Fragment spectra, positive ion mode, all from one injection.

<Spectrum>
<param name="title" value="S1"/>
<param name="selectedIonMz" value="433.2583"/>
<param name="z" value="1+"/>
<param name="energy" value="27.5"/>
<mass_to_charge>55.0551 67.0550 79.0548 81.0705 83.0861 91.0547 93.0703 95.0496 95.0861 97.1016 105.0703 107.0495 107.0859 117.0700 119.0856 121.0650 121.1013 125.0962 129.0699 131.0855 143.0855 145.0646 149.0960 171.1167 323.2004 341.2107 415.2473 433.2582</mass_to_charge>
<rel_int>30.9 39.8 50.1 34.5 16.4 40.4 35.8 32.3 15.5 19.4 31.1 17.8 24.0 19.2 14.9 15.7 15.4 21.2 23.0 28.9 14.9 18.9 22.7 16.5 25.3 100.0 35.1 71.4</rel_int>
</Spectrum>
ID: The ion is C25H37O6+.
Fragment ions: 55.0551 C4H7+; 67.0550 C5H7+; 79.0548 C6H7+; 81.0705 C6H9+; 83.0861 C6H11+; 91.0547 C7H7+; 93.0703 C7H9+; 95.0496 C6H7O+; 95.0861 C7H11+; 97.1016 C7H13+; 105.0703 C8H9+; 107.0495 C7H7O+; 107.0859 C8H11+; 117.0700 C9H9+; 119.0856 C9H11+; 121.0650 C8H9O+; 121.1013 C9H13+; 125.0962 C8H13O+; 129.0699 C10H9+; 131.0855 C10H11+; 143.0855 C11H11+; 145.0646 C10H9O+; 149.0960 C10H13O+; 171.1167 C13H15+; 323.2004 C22H27O2+; 341.2107 C22H29O3+; 415.2473 C25H35O5+; 433.2582 precursor

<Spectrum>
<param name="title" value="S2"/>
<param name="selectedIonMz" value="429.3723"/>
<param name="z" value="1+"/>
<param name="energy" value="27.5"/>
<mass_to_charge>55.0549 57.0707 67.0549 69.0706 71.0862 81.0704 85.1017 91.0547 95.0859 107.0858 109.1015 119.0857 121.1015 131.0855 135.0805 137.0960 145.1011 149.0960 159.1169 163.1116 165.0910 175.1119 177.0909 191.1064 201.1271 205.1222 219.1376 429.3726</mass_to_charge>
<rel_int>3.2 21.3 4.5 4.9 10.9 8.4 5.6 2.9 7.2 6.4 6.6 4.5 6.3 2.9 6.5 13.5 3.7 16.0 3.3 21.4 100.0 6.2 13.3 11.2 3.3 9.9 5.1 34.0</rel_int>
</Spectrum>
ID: The ion is C29H49O2+.
Possible structures (probability): Cc1c(C)c2c(c(C)c1O)C=CC(C)(CCCC(C)CCCC(C)CCCC(C)C)O2 as [M+H]+ (0.12); Tocopherylquinone, CC1=C(C)C(=O)C(CCC(C)(O)CCCC(C)CCCC(C)CCCC(C)C)=C(C)C1=O as [M+H-H2O]+ (0.09); Cc1c(C)c2c(c(C)c1O)CCC(C)(CCCC(C)CCCC(C)CCCC(C)(C)O)O2 as [M+H-H2O]+ (0.04); 13-hydroxy-alpha-tocopherol, Cc1c(C)c2c(c(C)c1O)CCC(C)(CCCC(C)CCCC(C)CCCC(C)CO)O2 as [M+H-H2O]+ (0.03); not listed (0.72)
Fragment ions: 57.0707 C4H9+; 67.0549 C5H7+; 69.0706 C5H9+; 71.0862 C5H11+; 81.0704 C6H9+; 85.1017 C6H13+; 95.0859 C7H11+; 107.0858 C8H11+; 109.1015 C8H13+; 119.0857 C9H11+; 121.1015 C9H13+; 135.0805 C9H11O+; 137.0960 C9H13O+; 149.0960 C10H13O+; 163.1116 C11H15O+; 165.0910 C10H13O2+; 175.1119 C12H15O+; 177.0909 C11H13O2+; 191.1064 C12H15O2+; 205.1222 C13H17O2+; 219.1376 C14H19O2+; 429.3726 precursor

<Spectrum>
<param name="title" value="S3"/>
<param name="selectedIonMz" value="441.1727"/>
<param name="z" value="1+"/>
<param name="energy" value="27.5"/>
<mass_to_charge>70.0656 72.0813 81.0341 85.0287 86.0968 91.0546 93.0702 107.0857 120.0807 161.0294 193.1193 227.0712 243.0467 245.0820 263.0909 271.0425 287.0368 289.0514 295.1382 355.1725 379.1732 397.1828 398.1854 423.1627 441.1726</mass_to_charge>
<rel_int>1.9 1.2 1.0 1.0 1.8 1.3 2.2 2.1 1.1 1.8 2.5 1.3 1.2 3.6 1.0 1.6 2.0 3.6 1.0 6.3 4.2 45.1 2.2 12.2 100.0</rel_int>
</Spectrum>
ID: C19H30NaO10+; most likely C19H30O10 as [M+Na]+. No structure assigned.
Possible structures for C19H30O10 [M+Na]+ (probability): CC(C)C1=CC(OC2OC(COC(=O)CC(=O)O)C(O)C(O)C2O)C(C)(O)CC1 (0.12); C=CC(C)(O)CCC=C(C)COC1OC(COC(=O)CC(=O)O)C(O)C(O)C1O (in silico) (0.08); not listed (0.80)
Fragment ions: 93.0702 C7H9+; 107.0857 C8H11+; 193.1193 C10H18NaO2+; 287.0368 C9H12NaO9+; 355.1725 C16H28NaO7+; 379.1732 C18H28NaO7+; 397.1828 C18H30NaO8+; 423.1627 C19H28NaO9+; 441.1726 precursor

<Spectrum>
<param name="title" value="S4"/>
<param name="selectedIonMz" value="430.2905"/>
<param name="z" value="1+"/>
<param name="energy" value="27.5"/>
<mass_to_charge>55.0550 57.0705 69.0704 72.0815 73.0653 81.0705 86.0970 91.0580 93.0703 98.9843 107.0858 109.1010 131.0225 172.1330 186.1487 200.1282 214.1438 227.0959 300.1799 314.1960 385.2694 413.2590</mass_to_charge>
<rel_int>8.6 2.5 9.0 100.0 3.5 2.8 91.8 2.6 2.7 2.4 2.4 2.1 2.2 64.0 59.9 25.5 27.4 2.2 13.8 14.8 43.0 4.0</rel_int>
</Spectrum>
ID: C21H40N3O6+; most likely C21H36N2O6 as [M+NH4]+. No structure assigned. Likely class: Peptidomimetics.
Possible structures for C21H36N2O6 [M+NH4]+ (probability): CCC(C)C1NC(=O)C(C(C)C)OC(=O)C(C(C)C)NC(=O)C(C(C)C)OC1=O (in silico) (0.12); CC(C)CC1NC(=O)C(C(C)C)OC(=O)C(C(C)C)NC(=O)C(C(C)C)OC1=O (in silico) (0.06); not listed (0.82)
Fragment ions: 55.0550 C4H7+; 69.0704 C5H9+; 72.0815 C4H10N+; 86.0970 C5H12N+; 172.1330 C9H18NO2+; 186.1487 C10H20NO2+; 200.1282 C10H18NO3+; 214.1438 C11H20NO3+; 300.1799 C15H26NO5+; 314.1960 C16H28NO5+; 385.2694 C20H37N2O5+

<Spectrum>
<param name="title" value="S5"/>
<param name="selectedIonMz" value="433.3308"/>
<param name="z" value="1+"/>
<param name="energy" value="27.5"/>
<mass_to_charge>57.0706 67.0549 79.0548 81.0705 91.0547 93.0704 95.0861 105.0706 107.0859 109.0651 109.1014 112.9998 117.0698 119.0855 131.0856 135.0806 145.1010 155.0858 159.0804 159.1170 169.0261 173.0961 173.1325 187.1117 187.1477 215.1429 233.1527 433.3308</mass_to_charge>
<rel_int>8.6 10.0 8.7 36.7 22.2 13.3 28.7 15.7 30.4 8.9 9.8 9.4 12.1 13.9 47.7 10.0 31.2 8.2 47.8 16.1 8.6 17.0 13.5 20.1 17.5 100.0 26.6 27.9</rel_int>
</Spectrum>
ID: The ion is C27H45O4+.
Possible structures for C27H44O4 [M+H]+ (probability): CCCCCCCCCCCC(=O)OC1OCC23OC2C2CC(C)(C)CC2C2(C)CC123 (in silico) (0.06); C=C1C(=O)OC2CC3(C)C(CCC(C)OC(=O)CCCCCCCCCCC)C3CC12 (0.04); not listed (0.90)
Fragment ions: 57.0706 C4H9+; 67.0549 C5H7+; 79.0548 C6H7+; 81.0705 C6H9+; 91.0547 C7H7+; 93.0704 C7H9+; 95.0861 C7H11+; 105.0706 C8H9+; 107.0859 C8H11+; 109.0651 C7H9O+; 109.1014 C8H13+; 117.0698 C9H9+; 119.0855 C9H11+; 131.0856 C10H11+; 135.0806 C9H11O+; 145.1010 C11H13+; 155.0858 C12H11+; 159.0804 C11H11O+; 159.1170 C12H15+; 173.0961 C12H13O+; 173.1325 C13H17+; 187.1117 C13H15O+; 187.1477 C14H19+; 215.1429 C15H19O+; 433.3308 precursor

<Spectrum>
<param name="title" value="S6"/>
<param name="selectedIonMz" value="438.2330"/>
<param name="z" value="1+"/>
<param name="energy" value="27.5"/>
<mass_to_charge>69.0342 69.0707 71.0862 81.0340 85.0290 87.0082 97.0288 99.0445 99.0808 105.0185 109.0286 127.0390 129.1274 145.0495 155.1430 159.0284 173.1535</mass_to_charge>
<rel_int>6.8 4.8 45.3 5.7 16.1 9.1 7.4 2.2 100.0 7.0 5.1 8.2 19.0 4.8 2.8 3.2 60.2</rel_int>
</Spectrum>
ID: C19H36NO10+; most likely C19H32O10 as [M+NH4]+. No structure assigned.
Fragment ions: 69.0342 C4H5O+; 69.0707 C5H9+; 71.0862 C5H11+; 81.0340 C5H5O+; 85.0290 C4H5O2+; 87.0082 C3H3O3+; 97.0288 C5H5O2+; 99.0808 C6H11O+; 105.0185 C3H5O4+; 109.0286 C6H5O2+; 127.0390 C6H7O3+; 129.1274 C8H17O+; 145.0495 C6H9O4+; 173.1535 C10H21O2+

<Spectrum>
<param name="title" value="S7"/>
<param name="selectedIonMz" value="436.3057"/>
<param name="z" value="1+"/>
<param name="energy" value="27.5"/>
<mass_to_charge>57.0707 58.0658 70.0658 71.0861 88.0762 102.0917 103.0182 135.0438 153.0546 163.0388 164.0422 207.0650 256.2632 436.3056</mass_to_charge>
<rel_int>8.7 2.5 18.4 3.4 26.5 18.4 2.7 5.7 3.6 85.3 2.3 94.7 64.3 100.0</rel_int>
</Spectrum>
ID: Best ion formula, uncertain: C25H42NO5+.
Fragment ions: 57.0707 C4H9+; 70.0658 C4H8N+; 88.0762 C4H10NO+; 102.0917 C5H12NO+; 135.0438 C8H7O2+; 163.0388 C9H7O3+; 207.0650 C11H11O4+; 256.2632 C16H34NO+; 436.3056 precursor

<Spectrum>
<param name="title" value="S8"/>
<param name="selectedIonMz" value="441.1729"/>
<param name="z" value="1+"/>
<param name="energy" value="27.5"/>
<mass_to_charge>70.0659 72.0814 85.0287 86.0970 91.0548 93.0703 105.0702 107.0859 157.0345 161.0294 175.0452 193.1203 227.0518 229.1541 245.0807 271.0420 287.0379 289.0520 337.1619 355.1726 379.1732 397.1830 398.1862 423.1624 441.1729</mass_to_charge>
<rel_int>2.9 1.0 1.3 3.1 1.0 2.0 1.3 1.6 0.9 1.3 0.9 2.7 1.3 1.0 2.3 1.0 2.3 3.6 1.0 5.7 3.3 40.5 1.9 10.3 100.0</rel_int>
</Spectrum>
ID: C19H30NaO10+; most likely C19H30O10 as [M+Na]+. No structure assigned.
Possible structures for C19H30O10 [M+Na]+ (probability): CC(C)C1=CC(OC2OC(COC(=O)CC(=O)O)C(O)C(O)C2O)C(C)(O)CC1 (0.12); C=CC(C)(O)CCC=C(C)COC1OC(COC(=O)CC(=O)O)C(O)C(O)C1O (in silico) (0.08); not listed (0.80)
Fragment ions: 93.0703 C7H9+; 193.1203 C10H18NaO2+; 287.0379 C9H12NaO9+; 355.1726 C16H28NaO7+; 379.1732 C18H28NaO7+; 397.1830 C18H30NaO8+; 423.1624 C19H28NaO9+; 441.1729 precursor

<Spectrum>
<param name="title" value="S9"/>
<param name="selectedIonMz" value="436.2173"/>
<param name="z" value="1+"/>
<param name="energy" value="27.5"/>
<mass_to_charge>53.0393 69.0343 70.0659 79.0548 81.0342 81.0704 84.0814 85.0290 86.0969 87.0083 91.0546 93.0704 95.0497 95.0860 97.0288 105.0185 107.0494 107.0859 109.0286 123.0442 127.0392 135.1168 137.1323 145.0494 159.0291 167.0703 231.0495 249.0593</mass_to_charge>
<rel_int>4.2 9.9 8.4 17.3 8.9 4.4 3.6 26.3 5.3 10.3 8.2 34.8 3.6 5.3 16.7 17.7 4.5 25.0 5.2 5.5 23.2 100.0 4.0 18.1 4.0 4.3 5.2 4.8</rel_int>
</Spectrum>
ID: The ion is C19H34NO10+.
Fragment ions: 53.0393 C4H5+; 69.0343 C4H5O+; 79.0548 C6H7+; 81.0342 C5H5O+; 81.0704 C6H9+; 85.0290 C4H5O2+; 87.0083 C3H3O3+; 91.0546 C7H7+; 93.0704 C7H9+; 95.0860 C7H11+; 97.0288 C5H5O2+; 105.0185 C3H5O4+; 107.0494 C7H7O+; 107.0859 C8H11+; 109.0286 C6H5O2+; 123.0442 C7H7O2+; 127.0392 C6H7O3+; 135.1168 C10H15+; 137.1323 C10H17+; 145.0494 C6H9O4+; 159.0291 C6H7O5+; 167.0703 C9H11O3+; 231.0495 C9H11O7+

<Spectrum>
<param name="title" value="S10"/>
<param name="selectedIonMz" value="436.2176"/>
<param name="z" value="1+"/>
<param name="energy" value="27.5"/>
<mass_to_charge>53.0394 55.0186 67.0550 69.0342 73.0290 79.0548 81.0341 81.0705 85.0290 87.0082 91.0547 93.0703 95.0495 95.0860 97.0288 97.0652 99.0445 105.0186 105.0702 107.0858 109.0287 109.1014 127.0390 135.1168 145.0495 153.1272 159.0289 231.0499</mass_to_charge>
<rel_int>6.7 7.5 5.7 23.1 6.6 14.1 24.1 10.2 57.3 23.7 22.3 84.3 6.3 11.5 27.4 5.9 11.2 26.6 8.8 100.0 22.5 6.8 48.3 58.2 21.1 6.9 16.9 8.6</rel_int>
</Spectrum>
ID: Level 3: related to the [M+NH4]+ ion of 2-[(2E)-4-hydroxy-3,7-dimethylocta-2,6-dienoxy]-6-(hydroxymethyl)oxane-3,4,5-triol, CC(C)=CCC(O)C(C)=CCOC1OC(CO)C(O)C(O)C1O, with +C3H2O3 (+86.0004 Da). Likely C19H30O10, observed as [M+NH4]+. Probably a malonyl group added; the site is not known. The link is tentative.
Fragment ions: 53.0394 C4H5+; 55.0186 C3H3O+; 67.0550 C5H7+; 69.0342 C4H5O+; 73.0290 C3H5O2+; 79.0548 C6H7+; 81.0341 C5H5O+; 81.0705 C6H9+; 85.0290 C4H5O2+; 91.0547 C7H7+; 93.0703 C7H9+; 95.0495 C6H7O+; 95.0860 C7H11+; 97.0288 C5H5O2+; 97.0652 C6H9O+; 99.0445 C5H7O2+; 105.0702 C8H9+; 107.0858 C8H11+; 109.0287 C6H5O2+; 109.1014 C8H13+; 127.0390 C6H7O3+; 135.1168 C10H15+; 145.0495 C6H9O4+; 159.0289 C6H7O5+

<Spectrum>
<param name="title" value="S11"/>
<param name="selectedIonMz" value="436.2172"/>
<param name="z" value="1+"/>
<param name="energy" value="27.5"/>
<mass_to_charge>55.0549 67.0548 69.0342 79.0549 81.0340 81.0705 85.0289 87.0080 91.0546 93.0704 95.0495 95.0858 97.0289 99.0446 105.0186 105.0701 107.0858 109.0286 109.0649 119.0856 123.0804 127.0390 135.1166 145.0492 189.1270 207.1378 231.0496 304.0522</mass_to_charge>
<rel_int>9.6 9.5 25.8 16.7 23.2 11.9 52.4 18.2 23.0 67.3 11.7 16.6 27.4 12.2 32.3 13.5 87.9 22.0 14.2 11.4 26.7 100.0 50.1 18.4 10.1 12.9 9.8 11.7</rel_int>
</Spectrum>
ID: C19H34NO10+; most likely C19H30O10 as [M+NH4]+. No structure assigned. Likely class: Prenol lipids.
Possible structures for C19H30O10 [M+NH4]+ (probability): CC(C)C1=CC(OC2OC(COC(=O)CC(=O)O)C(O)C(O)C2O)C(C)(O)CC1 (0.09); CC(C)C1=C(OC2OC(COC(=O)CC(=O)O)C(O)C(O)C2O)CC(C)(O)CC1 (0.06); not listed (0.85)
Fragment ions: 55.0549 C4H7+; 67.0548 C5H7+; 69.0342 C4H5O+; 79.0549 C6H7+; 81.0340 C5H5O+; 81.0705 C6H9+; 85.0289 C4H5O2+; 87.0080 C3H3O3+; 91.0546 C7H7+; 93.0704 C7H9+; 95.0495 C6H7O+; 95.0858 C7H11+; 97.0289 C5H5O2+; 99.0446 C5H7O2+; 105.0186 C3H5O4+; 105.0701 C8H9+; 107.0858 C8H11+; 109.0286 C6H5O2+; 109.0649 C7H9O+; 119.0856 C9H11+; 123.0804 C8H11O+; 127.0390 C6H7O3+; 135.1166 C10H15+; 145.0492 C6H9O4+; 189.1270 C13H17O+; 207.1378 C13H19O2+; 231.0496 C9H11O7+

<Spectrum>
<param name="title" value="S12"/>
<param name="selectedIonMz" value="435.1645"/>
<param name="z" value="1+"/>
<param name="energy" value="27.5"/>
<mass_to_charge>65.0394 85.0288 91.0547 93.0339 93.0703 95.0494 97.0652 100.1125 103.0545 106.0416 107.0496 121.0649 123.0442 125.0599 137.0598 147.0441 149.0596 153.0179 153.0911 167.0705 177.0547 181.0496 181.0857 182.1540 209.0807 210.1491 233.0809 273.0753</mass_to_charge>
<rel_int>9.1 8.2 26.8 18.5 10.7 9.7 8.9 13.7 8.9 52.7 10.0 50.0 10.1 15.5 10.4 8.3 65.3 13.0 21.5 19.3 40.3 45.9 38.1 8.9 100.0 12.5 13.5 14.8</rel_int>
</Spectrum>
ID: C22H27O9+; most likely C22H26O9 as [M+H]+. No structure assigned.
Fragment ions: 65.0394 C5H5+; 85.0288 C4H5O2+; 91.0547 C7H7+; 93.0339 C6H5O+; 93.0703 C7H9+; 95.0494 C6H7O+; 97.0652 C6H9O+; 103.0545 C8H7+; 106.0416 C7H6O+•; 107.0496 C7H7O+; 121.0649 C8H9O+; 123.0442 C7H7O2+; 125.0599 C7H9O2+; 137.0598 C8H9O2+; 147.0441 C9H7O2+; 149.0596 C9H9O2+; 153.0179 C7H5O4+; 153.0911 C9H13O2+; 167.0705 C9H11O3+; 177.0547 C10H9O3+; 181.0496 C9H9O4+; 181.0857 C10H13O3+; 209.0807 C11H13O4+; 233.0809 C13H13O4+; 273.0753 C15H13O5+

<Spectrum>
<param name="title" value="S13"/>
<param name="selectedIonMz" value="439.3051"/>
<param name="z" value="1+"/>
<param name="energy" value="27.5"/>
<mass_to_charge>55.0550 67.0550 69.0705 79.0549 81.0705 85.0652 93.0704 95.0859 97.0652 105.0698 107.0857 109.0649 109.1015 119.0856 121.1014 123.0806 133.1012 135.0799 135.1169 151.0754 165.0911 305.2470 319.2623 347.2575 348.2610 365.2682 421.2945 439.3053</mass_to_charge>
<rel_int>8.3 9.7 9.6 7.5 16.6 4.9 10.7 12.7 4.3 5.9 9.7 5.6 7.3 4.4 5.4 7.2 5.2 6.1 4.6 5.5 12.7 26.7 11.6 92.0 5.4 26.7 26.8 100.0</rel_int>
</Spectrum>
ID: The ion is C25H43O6+.
Fragment ions: 55.0550 C4H7+; 67.0550 C5H7+; 69.0705 C5H9+; 79.0549 C6H7+; 81.0705 C6H9+; 85.0652 C5H9O+; 93.0704 C7H9+; 95.0859 C7H11+; 97.0652 C6H9O+; 105.0698 C8H9+; 107.0857 C8H11+; 109.0649 C7H9O+; 109.1015 C8H13+; 119.0856 C9H11+; 121.1014 C9H13+; 123.0806 C8H11O+; 133.1012 C10H13+; 135.0799 C9H11O+; 135.1169 C10H15+; 151.0754 C9H11O2+; 165.0911 C10H13O2+; 305.2470 C20H33O2+; 319.2623 C21H35O2+; 347.2575 C22H35O3+; 365.2682 C22H37O4+; 421.2945 C25H41O5+; 439.3053 precursor

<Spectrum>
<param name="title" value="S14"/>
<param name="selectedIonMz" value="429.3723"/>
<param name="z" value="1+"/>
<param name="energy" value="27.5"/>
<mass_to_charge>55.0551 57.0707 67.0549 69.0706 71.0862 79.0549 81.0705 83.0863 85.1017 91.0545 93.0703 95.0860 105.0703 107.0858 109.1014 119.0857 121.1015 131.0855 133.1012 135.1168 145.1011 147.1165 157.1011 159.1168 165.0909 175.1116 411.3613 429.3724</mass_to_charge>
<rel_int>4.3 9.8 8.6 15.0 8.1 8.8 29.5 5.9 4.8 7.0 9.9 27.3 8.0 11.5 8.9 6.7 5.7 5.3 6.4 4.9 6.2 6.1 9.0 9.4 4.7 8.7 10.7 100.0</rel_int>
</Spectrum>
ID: C29H49O2+; most likely C29H48O2 as [M+H]+. No structure assigned.
Possible structures for C29H48O2 [M+H]+ (probability): CCC(CCC(C)C1CCC2C3C(=O)C=C4CC(O)CCC4(C)C3CCC12C)C(C)C (0.46); Stigmastane-3,6-dione, CCC(CCC(C)C1CCC2C3CC(=O)C4CC(=O)CCC4(C)C3CCC12C)C(C)C (0.08); CCC(CCC(C)C1CCC2C3C(C=O)=C4CC(O)CCC4(C)C3CCC12C)C(C)C (0.04); CCC(CCC(C)C1CCC2C3C(=O)C(=O)C4CCCCC4(C)C3CCC12C)C(C)C (0.03); not listed (0.39)
Fragment ions: 55.0551 C4H7+; 57.0707 C4H9+; 67.0549 C5H7+; 69.0706 C5H9+; 71.0862 C5H11+; 79.0549 C6H7+; 81.0705 C6H9+; 83.0863 C6H11+; 85.1017 C6H13+; 91.0545 C7H7+; 93.0703 C7H9+; 95.0860 C7H11+; 105.0703 C8H9+; 107.0858 C8H11+; 109.1014 C8H13+; 119.0857 C9H11+; 121.1015 C9H13+; 131.0855 C10H11+; 133.1012 C10H13+; 135.1168 C10H15+; 145.1011 C11H13+; 147.1165 C11H15+; 157.1011 C12H13+; 159.1168 C12H15+; 165.0909 C10H13O2+; 175.1116 C12H15O+; 411.3613 C29H47O+; 429.3724 precursor

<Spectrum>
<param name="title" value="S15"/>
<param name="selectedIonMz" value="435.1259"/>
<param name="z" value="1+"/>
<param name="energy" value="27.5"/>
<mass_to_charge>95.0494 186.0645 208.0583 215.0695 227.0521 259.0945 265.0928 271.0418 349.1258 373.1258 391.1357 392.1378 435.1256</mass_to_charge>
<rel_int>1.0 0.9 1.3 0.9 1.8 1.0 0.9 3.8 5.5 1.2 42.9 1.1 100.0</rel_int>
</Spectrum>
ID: C19H24NaO10+; most likely C19H24O10 as [M+Na]+. No structure assigned.
Possible structures for C19H24O10 [M+Na]+ (probability): C=CCc1ccc(OC2OC(COC(=O)CC(=O)O)C(O)C(O)C2O)c(OC)c1 (0.45); not listed (0.55)
Fragment ions: 227.0521 C8H12NaO6+; 271.0418 C9H12NaO8+; 349.1258 C16H22NaO7+; 391.1357 C18H24NaO8+; 435.1256 precursor

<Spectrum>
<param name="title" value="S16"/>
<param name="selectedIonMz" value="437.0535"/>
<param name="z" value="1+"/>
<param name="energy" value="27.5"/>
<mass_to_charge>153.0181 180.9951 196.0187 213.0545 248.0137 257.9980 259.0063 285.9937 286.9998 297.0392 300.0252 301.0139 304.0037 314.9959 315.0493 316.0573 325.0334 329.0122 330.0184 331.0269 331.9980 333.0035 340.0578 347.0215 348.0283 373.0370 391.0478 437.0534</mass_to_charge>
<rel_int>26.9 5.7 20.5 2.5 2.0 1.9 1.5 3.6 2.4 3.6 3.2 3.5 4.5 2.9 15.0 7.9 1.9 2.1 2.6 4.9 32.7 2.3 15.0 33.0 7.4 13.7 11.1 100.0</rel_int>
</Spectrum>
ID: Level 4: C19H16O10S | [M+H]+.
Fragment ions: 153.0181 C7H5O4+; 180.9951 C8H5O3S+; 196.0187 C9H8O3S+•; 213.0545 C13H9O3+; 259.0063 C13H7O4S+; 297.0392 C16H9O6+; 304.0037 C14H8O6S+•; 315.0493 C16H11O7+; 316.0573 C16H12O7+•; 325.0334 C17H9O7+; 329.0122 C16H9O6S+; 331.0269 C16H11O6S+; 331.9980 C15H8O7S+•; 340.0578 C18H12O7+•; 347.0215 C16H11O7S+; 373.0370 C18H13O7S+; 391.0478 C18H15O8S+; 437.0534 precursor

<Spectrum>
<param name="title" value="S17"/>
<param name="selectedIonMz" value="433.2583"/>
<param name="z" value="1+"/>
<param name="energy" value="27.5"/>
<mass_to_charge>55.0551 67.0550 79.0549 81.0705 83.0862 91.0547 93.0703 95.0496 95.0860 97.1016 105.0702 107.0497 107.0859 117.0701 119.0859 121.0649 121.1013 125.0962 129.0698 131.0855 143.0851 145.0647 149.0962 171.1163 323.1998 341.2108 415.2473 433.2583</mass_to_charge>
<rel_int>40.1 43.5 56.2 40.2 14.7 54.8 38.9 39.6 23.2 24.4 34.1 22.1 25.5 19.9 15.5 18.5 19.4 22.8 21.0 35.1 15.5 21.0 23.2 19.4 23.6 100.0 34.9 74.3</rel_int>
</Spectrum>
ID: The ion is C25H37O6+.
Fragment ions: 55.0551 C4H7+; 67.0550 C5H7+; 79.0549 C6H7+; 81.0705 C6H9+; 83.0862 C6H11+; 91.0547 C7H7+; 93.0703 C7H9+; 95.0496 C6H7O+; 95.0860 C7H11+; 97.1016 C7H13+; 105.0702 C8H9+; 107.0497 C7H7O+; 107.0859 C8H11+; 117.0701 C9H9+; 119.0859 C9H11+; 121.0649 C8H9O+; 121.1013 C9H13+; 125.0962 C8H13O+; 129.0698 C10H9+; 131.0855 C10H11+; 143.0851 C11H11+; 145.0647 C10H9O+; 149.0962 C10H13O+; 171.1163 C13H15+; 323.1998 C22H27O2+; 341.2108 C22H29O3+; 415.2473 C25H35O5+; 433.2583 precursor

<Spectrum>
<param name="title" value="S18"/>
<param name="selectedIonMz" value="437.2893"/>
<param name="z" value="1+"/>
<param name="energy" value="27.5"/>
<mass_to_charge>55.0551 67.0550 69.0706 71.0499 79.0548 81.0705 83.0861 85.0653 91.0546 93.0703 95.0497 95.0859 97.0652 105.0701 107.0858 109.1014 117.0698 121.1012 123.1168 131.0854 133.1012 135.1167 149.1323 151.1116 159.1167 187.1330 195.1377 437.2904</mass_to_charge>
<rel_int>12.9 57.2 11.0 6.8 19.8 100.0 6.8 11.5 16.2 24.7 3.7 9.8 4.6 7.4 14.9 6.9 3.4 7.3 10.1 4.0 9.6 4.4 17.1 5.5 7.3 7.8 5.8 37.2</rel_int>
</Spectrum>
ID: The ion is C25H41O6+.
Fragment ions: 55.0551 C4H7+; 67.0550 C5H7+; 69.0706 C5H9+; 71.0499 C4H7O+; 79.0548 C6H7+; 81.0705 C6H9+; 83.0861 C6H11+; 85.0653 C5H9O+; 91.0546 C7H7+; 93.0703 C7H9+; 95.0859 C7H11+; 97.0652 C6H9O+; 105.0701 C8H9+; 107.0858 C8H11+; 109.1014 C8H13+; 121.1012 C9H13+; 123.1168 C9H15+; 131.0854 C10H11+; 133.1012 C10H13+; 135.1167 C10H15+; 149.1323 C11H17+; 151.1116 C10H15O+; 159.1167 C12H15+; 187.1330 C10H19O3+; 195.1377 C12H19O2+; 437.2904 precursor

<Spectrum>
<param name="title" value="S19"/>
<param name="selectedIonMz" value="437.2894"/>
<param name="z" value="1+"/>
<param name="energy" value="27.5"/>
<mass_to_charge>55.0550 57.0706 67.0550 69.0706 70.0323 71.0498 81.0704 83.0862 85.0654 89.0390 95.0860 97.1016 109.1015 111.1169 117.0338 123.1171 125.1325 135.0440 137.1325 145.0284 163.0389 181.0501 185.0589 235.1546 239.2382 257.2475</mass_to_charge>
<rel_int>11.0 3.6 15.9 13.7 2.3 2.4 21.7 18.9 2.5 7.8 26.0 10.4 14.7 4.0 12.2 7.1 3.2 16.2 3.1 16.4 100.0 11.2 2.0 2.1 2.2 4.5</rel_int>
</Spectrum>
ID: C25H41O6+; most likely C25H40O6 as [M+H]+. No structure assigned. Likely class: Fatty Acyls.
Fragment ions: 55.0550 C4H7+; 67.0550 C5H7+; 69.0706 C5H9+; 81.0704 C6H9+; 83.0862 C6H11+; 89.0390 C7H5+; 95.0860 C7H11+; 97.1016 C7H13+; 109.1015 C8H13+; 111.1169 C8H15+; 117.0338 C8H5O+; 123.1171 C9H15+; 135.0440 C8H7O2+; 145.0284 C9H5O2+; 163.0389 C9H7O3+; 181.0501 C9H9O4+; 257.2475 C16H33O2+

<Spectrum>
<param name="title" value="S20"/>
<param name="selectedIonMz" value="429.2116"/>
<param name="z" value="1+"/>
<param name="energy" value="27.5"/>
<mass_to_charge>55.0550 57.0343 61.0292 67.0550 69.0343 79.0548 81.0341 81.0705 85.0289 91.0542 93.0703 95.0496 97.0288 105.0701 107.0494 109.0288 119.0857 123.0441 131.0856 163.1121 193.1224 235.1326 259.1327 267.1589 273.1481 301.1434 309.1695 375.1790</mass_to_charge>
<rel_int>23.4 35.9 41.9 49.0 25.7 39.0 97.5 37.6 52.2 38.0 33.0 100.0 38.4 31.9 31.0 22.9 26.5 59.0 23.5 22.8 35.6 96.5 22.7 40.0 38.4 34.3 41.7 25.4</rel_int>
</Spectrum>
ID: The ion is C21H33O9+.
Fragment ions: 55.0550 C4H7+; 57.0343 C3H5O+; 61.0292 C2H5O2+; 67.0550 C5H7+; 69.0343 C4H5O+; 79.0548 C6H7+; 81.0341 C5H5O+; 81.0705 C6H9+; 85.0289 C4H5O2+; 91.0542 C7H7+; 93.0703 C7H9+; 95.0496 C6H7O+; 97.0288 C5H5O2+; 105.0701 C8H9+; 107.0494 C7H7O+; 109.0288 C6H5O2+; 119.0857 C9H11+; 123.0441 C7H7O2+; 131.0856 C10H11+; 163.1121 C11H15O+; 193.1224 C12H17O2+; 235.1326 C14H19O3+; 267.1589 C15H23O4+; 301.1434 C18H21O4+; 309.1695 C17H25O5+

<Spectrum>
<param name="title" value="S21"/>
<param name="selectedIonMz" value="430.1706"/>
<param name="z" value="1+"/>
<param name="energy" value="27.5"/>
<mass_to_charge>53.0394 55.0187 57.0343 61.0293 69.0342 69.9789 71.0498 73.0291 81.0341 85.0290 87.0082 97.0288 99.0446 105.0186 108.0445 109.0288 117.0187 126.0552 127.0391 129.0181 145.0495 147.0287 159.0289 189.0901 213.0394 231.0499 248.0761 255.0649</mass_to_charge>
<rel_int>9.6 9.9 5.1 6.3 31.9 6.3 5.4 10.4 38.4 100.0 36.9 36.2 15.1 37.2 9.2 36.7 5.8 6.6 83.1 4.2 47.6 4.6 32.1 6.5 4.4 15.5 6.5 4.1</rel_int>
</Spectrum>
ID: C19H28NO10+; most likely C19H24O10 as [M+NH4]+. No structure assigned.
Possible structures for C19H24O10 [M+NH4]+ (probability): C=CCc1ccc(OC2OC(COC(=O)CC(=O)O)C(O)C(O)C2O)c(OC)c1 (0.26); not listed (0.74)
Fragment ions: 53.0394 C4H5+; 55.0187 C3H3O+; 57.0343 C3H5O+; 61.0293 C2H5O2+; 69.0342 C4H5O+; 71.0498 C4H7O+; 73.0291 C3H5O2+; 81.0341 C5H5O+; 85.0290 C4H5O2+; 87.0082 C3H3O3+; 97.0288 C5H5O2+; 99.0446 C5H7O2+; 105.0186 C3H5O4+; 109.0288 C6H5O2+; 117.0187 C4H5O4+; 127.0391 C6H7O3+; 129.0181 C5H5O4+; 145.0495 C6H9O4+; 147.0287 C5H7O5+; 159.0289 C6H7O5+; 189.0901 C12H13O2+; 213.0394 C9H9O6+; 231.0499 C9H11O7+; 248.0761 C9H14NO7+

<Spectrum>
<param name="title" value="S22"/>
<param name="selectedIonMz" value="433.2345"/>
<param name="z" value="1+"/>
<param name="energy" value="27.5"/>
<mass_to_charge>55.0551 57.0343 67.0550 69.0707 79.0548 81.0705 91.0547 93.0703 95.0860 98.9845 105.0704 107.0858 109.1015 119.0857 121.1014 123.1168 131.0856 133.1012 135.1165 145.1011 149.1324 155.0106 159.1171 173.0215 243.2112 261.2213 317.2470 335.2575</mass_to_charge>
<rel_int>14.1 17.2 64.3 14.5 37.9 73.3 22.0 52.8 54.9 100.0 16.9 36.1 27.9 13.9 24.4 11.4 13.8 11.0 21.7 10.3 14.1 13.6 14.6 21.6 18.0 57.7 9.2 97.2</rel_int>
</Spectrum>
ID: C21H38O7P+; most likely C21H37O7P as [M+H]+. No structure assigned. Likely class: Glycerophospholipids.
Fragment ions: 55.0551 C4H7+; 57.0343 C3H5O+; 67.0550 C5H7+; 69.0707 C5H9+; 79.0548 C6H7+; 81.0705 C6H9+; 91.0547 C7H7+; 93.0703 C7H9+; 95.0860 C7H11+; 98.9845 H4O4P+; 105.0704 C8H9+; 107.0858 C8H11+; 109.1015 C8H13+; 119.0857 C9H11+; 121.1014 C9H13+; 123.1168 C9H15+; 131.0856 C10H11+; 133.1012 C10H13+; 135.1165 C10H15+; 145.1011 C11H13+; 149.1324 C11H17+; 155.0106 C3H8O5P+; 159.1171 C12H15+; 173.0215 C3H10O6P+; 243.2112 C18H27+; 261.2213 C18H29O+; 335.2575 C21H35O3+

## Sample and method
Study organism: Cyperus rotundus
Mass spectrometer: Q Exactive
Title: Reference metabolome of Cyperus rotundus, several tissues, redundant spectra removed
